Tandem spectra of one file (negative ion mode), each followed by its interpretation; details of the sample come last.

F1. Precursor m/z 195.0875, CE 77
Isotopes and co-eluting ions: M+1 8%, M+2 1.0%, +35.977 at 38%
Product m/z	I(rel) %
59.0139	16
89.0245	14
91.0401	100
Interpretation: The ion is C7H15O6-. Estimated probability 1.00. Observed at 3.1 min.
Annotated peaks: m/z 91.0401 C3H7O3- | m/z 89.0245 C3H5O3- | m/z 59.0139 C2H3O2-
Structure candidates for C7H16O6 [M-H]-, most likely first: 0.20 3-(2,3-dihydroxypropoxymethoxy)propane-1,2-diol, OCC(O)COCOCC(O)CO | 0.05 2-(1,3-dihydroxypropan-2-yloxymethoxy)propane-1,3-diol, OCC(CO)OCOC(CO)CO | 0.75 none of these

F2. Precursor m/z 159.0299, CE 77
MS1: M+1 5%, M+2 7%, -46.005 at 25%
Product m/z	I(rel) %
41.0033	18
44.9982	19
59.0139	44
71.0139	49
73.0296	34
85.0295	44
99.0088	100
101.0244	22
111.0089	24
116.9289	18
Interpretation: The ion is C6H7O5-. Estimated probability 1.00. Observed at 3.1 min.
Annotated peaks: m/z 111.0089 C5H3O3- loss of CH4O2 | m/z 101.0244 C4H5O3- loss of C2H2O2 | m/z 99.0088 C4H3O3- loss of C2H4O2 | m/z 85.0295 C4H5O2- loss of C2H2O3 | m/z 73.0296 C3H5O2- loss of C3H2O3 | m/z 71.0139 C3H3O2- loss of C3H4O3 | m/z 59.0139 C2H3O2- | m/z 44.9982 CHO2- | m/z 41.0033 C2HO-

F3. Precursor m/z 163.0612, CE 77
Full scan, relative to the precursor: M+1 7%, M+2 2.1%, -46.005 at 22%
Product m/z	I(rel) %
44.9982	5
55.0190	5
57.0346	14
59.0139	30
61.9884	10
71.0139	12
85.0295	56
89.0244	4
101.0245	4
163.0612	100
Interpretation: The ion is C6H11O5-. Estimated probability 1.00. Observed at 3.1 min.
Annotated peaks: m/z 163.0612 C6H11O5- (precursor) | m/z 101.0245 C4H5O3- loss of C2H6O2 | m/z 89.0244 C3H5O3- loss of C3H6O2 | m/z 85.0295 C4H5O2- loss of C2H6O3 | m/z 71.0139 C3H3O2- loss of C3H8O3 | m/z 59.0139 C2H3O2- | m/z 57.0346 C3H5O- | m/z 55.0190 C3H3O- | m/z 44.9982 CHO2-

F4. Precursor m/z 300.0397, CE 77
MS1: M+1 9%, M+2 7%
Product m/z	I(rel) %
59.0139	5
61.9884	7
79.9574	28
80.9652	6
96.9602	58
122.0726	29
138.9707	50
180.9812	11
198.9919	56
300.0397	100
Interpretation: The ion is C8H14NO9S-. Likely class: Organooxygen compounds. Estimated probability 1.00. Observed at 3.1 min.
Annotated peaks: m/z 300.0397 C8H14NO9S- (precursor) | m/z 198.9919 C4H7O7S- | m/z 180.9812 C4H5O6S- | m/z 138.9707 C2H3O5S- | m/z 96.9602 HO4S- | m/z 80.9652 HO3S- | m/z 59.0139 C2H3O2-

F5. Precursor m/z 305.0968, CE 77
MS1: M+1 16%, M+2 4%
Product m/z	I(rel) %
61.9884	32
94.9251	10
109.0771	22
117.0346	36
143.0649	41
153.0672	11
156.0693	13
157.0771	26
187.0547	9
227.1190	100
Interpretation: The ion is C15H17N2O3S-. Estimated probability 0.95. Observed at 3.2 min.
Annotated peaks: m/z 227.1190 C14H15N2O- loss of CH2O2S | m/z 187.0547 C7H11N2O2S- | m/z 157.0771 C10H9N2- | m/z 156.0693 C10H8N2-• | m/z 153.0672 C7H9N2O2- | m/z 143.0649 C6H11N2S- | m/z 117.0346 C8H5O- | m/z 109.0771 C6H9N2-

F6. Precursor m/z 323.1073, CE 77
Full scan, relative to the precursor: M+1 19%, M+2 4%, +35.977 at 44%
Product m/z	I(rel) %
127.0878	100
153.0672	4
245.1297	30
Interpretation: Ion formula probably C15H19N2O4S-. Estimated probability 0.81. Observed at 3.3 min.
Annotated peaks: m/z 245.1297 C14H17N2O2- loss of CH2O2S | m/z 153.0672 C7H9N2O2- | m/z 127.0878 C6H11N2O-
Structure candidates for C15H20N2O4S [M-H]-, most likely first: 0.14 CC(C)(S)C(NC(=O)CNC(=O)Cc1ccccc1)C(=O)O (in silico) | 0.86 none of these

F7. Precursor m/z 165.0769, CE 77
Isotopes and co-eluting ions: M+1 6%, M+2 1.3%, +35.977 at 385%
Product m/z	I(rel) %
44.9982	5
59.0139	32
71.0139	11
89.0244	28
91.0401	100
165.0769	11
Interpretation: The ion is C6H13O5-. Estimated probability 1.00. Observed at 3.5 min.
Annotated peaks: m/z 165.0769 C6H13O5- (precursor) | m/z 91.0401 C3H7O3- loss of C3H6O2 | m/z 89.0244 C3H5O3- loss of C3H8O2 | m/z 71.0139 C3H3O2- loss of C3H10O3 | m/z 59.0139 C2H3O2- | m/z 44.9982 CHO2-

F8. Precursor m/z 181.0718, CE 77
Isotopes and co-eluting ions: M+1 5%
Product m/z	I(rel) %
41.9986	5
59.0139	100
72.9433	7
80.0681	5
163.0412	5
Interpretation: Likely formula C6H14O6 ([M-H]-, ion C6H13O6-). Estimated probability 0.96. Observed at 3.5 min.
Annotated peaks: m/z 59.0139 C2H3O2-
Structure candidates for C6H14O6 [M-H]-, most likely first: 0.35 Mannitol, OCC(O)C(O)C(O)C(O)CO | 0.65 none of these

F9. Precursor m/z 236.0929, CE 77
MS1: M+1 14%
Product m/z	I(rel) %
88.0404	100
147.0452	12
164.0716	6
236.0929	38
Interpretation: C12H15NO4, seen as [M-H]-. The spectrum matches N-lactoyl-phenylalanine, CC(O)C(O)=NC(Cc1ccccc1)C(=O)O (MSI level 2). Observed at 3.5 min.
Annotated peaks: m/z 236.0929 C12H14NO4- (precursor) | m/z 164.0716 C9H10NO2- loss of C3H4O2 | m/z 147.0452 C9H7O2- (piece *C(Cc1ccccc1)C(=O)O) | m/z 88.0404 C3H6NO2-

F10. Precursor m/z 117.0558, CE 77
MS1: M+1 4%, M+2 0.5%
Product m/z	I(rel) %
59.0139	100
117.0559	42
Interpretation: The ion is C5H9O3-. Estimated probability 1.00. Observed at 3.7 min.
Annotated peaks: m/z 117.0559 C5H9O3- (precursor) | m/z 59.0139 C2H3O2- loss of C3H6O

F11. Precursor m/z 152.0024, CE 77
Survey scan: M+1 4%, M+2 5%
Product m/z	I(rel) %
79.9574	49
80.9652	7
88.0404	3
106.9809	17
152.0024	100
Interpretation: The ion is C3H6NO4S-. Estimated probability 1.00. Observed at 3.7 min.
Annotated peaks: m/z 152.0024 C3H6NO4S- (precursor) | m/z 106.9809 C2H3O3S- loss of CH3NO | m/z 88.0404 C3H6NO2- loss of O2S | m/z 80.9652 HO3S- loss of C3H5NO

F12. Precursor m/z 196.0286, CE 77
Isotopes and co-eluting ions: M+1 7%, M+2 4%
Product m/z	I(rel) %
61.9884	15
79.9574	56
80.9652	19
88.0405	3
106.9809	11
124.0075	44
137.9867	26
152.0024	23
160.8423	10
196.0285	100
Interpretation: The ion is C5H10NO5S-. Likely class: Organic sulfonic acids and derivatives. Estimated probability 1.00. Observed at 3.7 min.
Annotated peaks: m/z 196.0285 C5H10NO5S- (precursor) | m/z 152.0024 C3H6NO4S- loss of C2H4O | m/z 137.9867 C2H4NO4S- loss of C3H6O | m/z 124.0075 C2H6NO3S- loss of C3H4O2 | m/z 106.9809 C2H3O3S- loss of C3H7NO2 | m/z 88.0405 C3H6NO2- | m/z 80.9652 HO3S-

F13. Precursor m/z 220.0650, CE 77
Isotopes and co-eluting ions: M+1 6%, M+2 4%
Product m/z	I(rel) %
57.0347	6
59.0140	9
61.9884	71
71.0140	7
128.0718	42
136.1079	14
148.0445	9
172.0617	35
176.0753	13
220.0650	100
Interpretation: The ion is C8H14NO4S-. Estimated probability 1.00. Observed at 3.8 min.
Annotated peaks: m/z 220.0650 C8H14NO4S- (precursor) | m/z 176.0753 C7H14NO2S- loss of CO2 | m/z 172.0617 C7H10NO4- loss of CH4S | m/z 148.0445 C5H10NO2S- loss of C3H4O2 | m/z 128.0718 C6H10NO2- loss of C2H4O2S | m/z 71.0140 C3H3O2- | m/z 59.0140 C2H3O2- | m/z 57.0347 C3H5O-

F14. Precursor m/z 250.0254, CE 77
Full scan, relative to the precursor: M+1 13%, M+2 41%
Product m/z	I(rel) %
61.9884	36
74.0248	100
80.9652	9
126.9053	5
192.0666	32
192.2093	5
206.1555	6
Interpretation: The ion is C10H10ClNNaO3-. Another ion of the same compound would help confirm this. Estimated probability 0.97. Observed at 3.8 min.
Annotated peaks: m/z 192.0666 C10H10NO3- loss of ClNa | m/z 74.0248 C2H4NO2-

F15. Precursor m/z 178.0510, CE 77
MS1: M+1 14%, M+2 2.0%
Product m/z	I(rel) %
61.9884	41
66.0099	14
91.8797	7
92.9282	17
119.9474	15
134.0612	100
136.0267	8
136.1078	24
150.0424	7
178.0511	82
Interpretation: The ion is C9H8NO3-. Likely class: Benzene and substituted derivatives. Estimated probability 0.99. Observed at 3.9 min.
Annotated peaks: m/z 178.0511 C9H8NO3- (precursor) | m/z 134.0612 C8H8NO- loss of CO2

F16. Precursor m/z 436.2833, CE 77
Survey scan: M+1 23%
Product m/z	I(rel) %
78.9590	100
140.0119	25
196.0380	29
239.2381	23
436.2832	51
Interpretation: The ion is C21H43NO6P-. Likely class: Glycerophospholipids. Estimated probability 1.00. Observed at 3.9 min.
Annotated peaks: m/z 436.2832 C21H43NO6P- (precursor) | m/z 239.2381 C16H31O- | m/z 196.0380 C5H11NO5P- | m/z 140.0119 C2H7NO4P- | m/z 78.9590 O3P-

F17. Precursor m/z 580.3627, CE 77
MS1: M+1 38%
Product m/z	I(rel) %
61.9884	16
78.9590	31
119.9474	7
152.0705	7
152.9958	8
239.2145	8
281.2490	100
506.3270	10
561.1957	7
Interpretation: The ion is C28H55NO9P-. Likely class: Glycerophospholipids. Estimated probability 0.93. Observed at 3.9 min.
Annotated peaks: m/z 281.2490 C18H33O2- | m/z 152.9958 C3H6O5P- | m/z 78.9590 O3P-

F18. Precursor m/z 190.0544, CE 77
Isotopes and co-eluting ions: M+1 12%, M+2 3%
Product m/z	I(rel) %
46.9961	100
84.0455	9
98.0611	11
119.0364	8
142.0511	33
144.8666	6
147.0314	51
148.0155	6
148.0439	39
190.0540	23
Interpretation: The ion is C7H12NO3S-. Likely class: Carboxylic acids and derivatives. Estimated probability 1.00. Observed at 4.0 min.
Annotated peaks: m/z 190.0540 C7H12NO3S- (precursor) | m/z 148.0439 C5H10NO2S- loss of C2H2O | m/z 142.0511 C6H8NO3- loss of CH4S | m/z 98.0611 C5H8NO- loss of C2H4O2S | m/z 84.0455 C4H6NO- | m/z 46.9961 CH3S-

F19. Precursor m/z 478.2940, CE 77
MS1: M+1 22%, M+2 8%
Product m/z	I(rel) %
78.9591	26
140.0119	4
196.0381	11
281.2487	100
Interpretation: lysophosphatidylethanolamine; LPE 18:1; C23H46NO7P; [M-H]-. Observed at 4.0 min.
Annotated peaks: m/z 281.2487 C18H33O2- | m/z 196.0381 C5H11NO5P- | m/z 140.0119 C2H7NO4P- | m/z 78.9591 O3P-

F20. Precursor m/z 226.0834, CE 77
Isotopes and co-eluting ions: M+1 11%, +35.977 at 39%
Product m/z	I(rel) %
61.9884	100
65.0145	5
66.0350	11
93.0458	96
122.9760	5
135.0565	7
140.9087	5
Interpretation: The ion is C9H12N3O4-. Estimated probability 1.00. Observed at 4.2 min.
Annotated peaks: m/z 135.0565 C7H7N2O- loss of C2H5NO3 | m/z 93.0458 C5H5N2- | m/z 66.0350 C4H4N- | m/z 65.0145 C3HN2-

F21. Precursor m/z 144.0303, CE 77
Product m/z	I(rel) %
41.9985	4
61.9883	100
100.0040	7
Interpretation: The ion is C5H6NO4-. Estimated probability 0.98. Observed at 4.2 min.
Annotated peaks: m/z 100.0040 C3H2NO3- loss of C2H4O | m/z 41.9985 CNO-

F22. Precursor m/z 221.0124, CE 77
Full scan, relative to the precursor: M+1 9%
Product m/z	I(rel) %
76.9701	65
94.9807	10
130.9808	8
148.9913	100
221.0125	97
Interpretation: C7H9O6S- fits the precursor and fragments; [M-H]- of C7H10O6S. Structure not assigned. Observed at 4.4 min.
Annotated peaks: m/z 221.0125 C7H9O6S- (precursor) | m/z 148.9913 C4H5O4S- loss of C3H4O2 | m/z 130.9808 C4H3O3S- loss of C3H6O3 | m/z 94.9807 CH3O3S- | m/z 76.9701 CHO2S-

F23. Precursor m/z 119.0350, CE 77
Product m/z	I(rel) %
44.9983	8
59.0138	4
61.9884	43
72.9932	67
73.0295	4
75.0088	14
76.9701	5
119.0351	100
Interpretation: The ion is C4H7O4-. Estimated probability 1.00. Observed at 4.4 min.
Annotated peaks: m/z 119.0351 C4H7O4- (precursor) | m/z 75.0088 C2H3O3- loss of C2H4O | m/z 73.0295 C3H5O2- loss of CH2O2 | m/z 72.9932 C2HO3- loss of C2H6O | m/z 59.0138 C2H3O2- loss of C2H4O2 | m/z 44.9983 CHO2- loss of C3H6O2

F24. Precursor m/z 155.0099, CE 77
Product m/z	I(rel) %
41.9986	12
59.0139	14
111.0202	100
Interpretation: Likely formula C5H4N2O4 ([M-H]-, ion C5H3N2O4-). Likely class: Diazines. Estimated probability 0.99. Observed at 4.5 min.
Annotated peaks: m/z 111.0202 C4H3N2O2- loss of CO2 | m/z 59.0139 C2H3O2- loss of C3N2O2 | m/z 41.9986 CNO-
Structure candidates for C5H4N2O4 [M-H]-, most likely first: 0.49 Orotic acid, O=C(O)c1cc(O)nc(O)n1 | 0.51 none of these

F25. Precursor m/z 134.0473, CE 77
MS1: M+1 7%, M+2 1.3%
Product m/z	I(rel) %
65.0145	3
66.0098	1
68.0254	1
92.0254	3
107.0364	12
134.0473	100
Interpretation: The ion is C5H4N5-. Estimated probability 1.00. Observed at 4.9 min.
Annotated peaks: m/z 134.0473 C5H4N5- (precursor) | m/z 107.0364 C4H3N4- loss of HCN | m/z 92.0254 C4H2N3- loss of CH2N2 | m/z 65.0145 C3HN2- loss of C2H3N3

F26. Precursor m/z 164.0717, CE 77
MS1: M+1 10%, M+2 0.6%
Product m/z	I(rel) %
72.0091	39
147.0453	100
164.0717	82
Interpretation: The ion is C9H10NO2-. Likely class: Carboxylic acids and derivatives. Estimated probability 1.00. Observed at 4.9 min.
Annotated peaks: m/z 164.0717 C9H10NO2- (precursor) | m/z 147.0453 C9H7O2- loss of NH3 | m/z 72.0091 C2H2NO2- loss of C7H8

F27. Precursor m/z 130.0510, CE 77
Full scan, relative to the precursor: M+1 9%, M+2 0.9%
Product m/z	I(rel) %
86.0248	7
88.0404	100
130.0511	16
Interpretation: The ion is C5H8NO3-. Likely class: Carboxylic acids and derivatives. Possibly formed in the source. Estimated probability 1.00. Observed at 5.0 min.
Annotated peaks: m/z 130.0511 C5H8NO3- (precursor) | m/z 88.0404 C3H6NO2- loss of C2H2O | m/z 86.0248 C3H4NO2- loss of C2H4O

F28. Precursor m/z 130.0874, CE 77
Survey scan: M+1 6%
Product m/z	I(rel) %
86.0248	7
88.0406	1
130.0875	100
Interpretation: Likely formula C6H13NO2 ([M-H]-, ion C6H12NO2-). Likely class: Carboxylic acids and derivatives. Estimated probability 0.99. Observed at 5.0 min.
Annotated peaks: m/z 130.0875 C6H12NO2- (precursor) | m/z 88.0406 C3H6NO2- loss of C3H6 | m/z 86.0248 C3H4NO2- loss of C3H8

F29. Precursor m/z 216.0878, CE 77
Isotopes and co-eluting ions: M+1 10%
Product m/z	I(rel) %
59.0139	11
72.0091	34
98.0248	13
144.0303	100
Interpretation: Likely formula C9H15NO5 ([M-H]-, ion C9H14NO5-). Estimated probability 0.93. Observed at 5.1 min.
Annotated peaks: m/z 144.0303 C5H6NO4- loss of C4H8O | m/z 98.0248 C4H4NO2- | m/z 72.0091 C2H2NO2- | m/z 59.0139 C2H3O2-

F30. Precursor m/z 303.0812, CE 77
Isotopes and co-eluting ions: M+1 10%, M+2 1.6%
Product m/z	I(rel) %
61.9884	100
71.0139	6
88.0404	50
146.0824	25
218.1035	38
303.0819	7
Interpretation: The ion is C9H16N2NaO8-. Another ion of the same compound would help confirm this. Estimated probability 0.94. Observed at 5.1 min.
Annotated peaks: m/z 303.0819 C9H16N2NaO8- (precursor) | m/z 146.0824 C6H12NO3- | m/z 88.0404 C3H6NO2- | m/z 71.0139 C3H3O2-

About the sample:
Species: Mus musculus
Instrument: Thermo orbitrap exploris 240
Study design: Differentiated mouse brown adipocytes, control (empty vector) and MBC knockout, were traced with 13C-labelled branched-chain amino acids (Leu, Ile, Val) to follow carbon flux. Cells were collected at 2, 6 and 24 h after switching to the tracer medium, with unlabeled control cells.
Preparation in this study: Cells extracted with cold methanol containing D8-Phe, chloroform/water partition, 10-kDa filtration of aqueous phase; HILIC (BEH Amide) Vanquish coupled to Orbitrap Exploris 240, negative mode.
Time: 24 h
Genotype: control (empty vector)
Treatment: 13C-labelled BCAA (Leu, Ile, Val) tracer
Material: differentiated brown adipocytes
Study: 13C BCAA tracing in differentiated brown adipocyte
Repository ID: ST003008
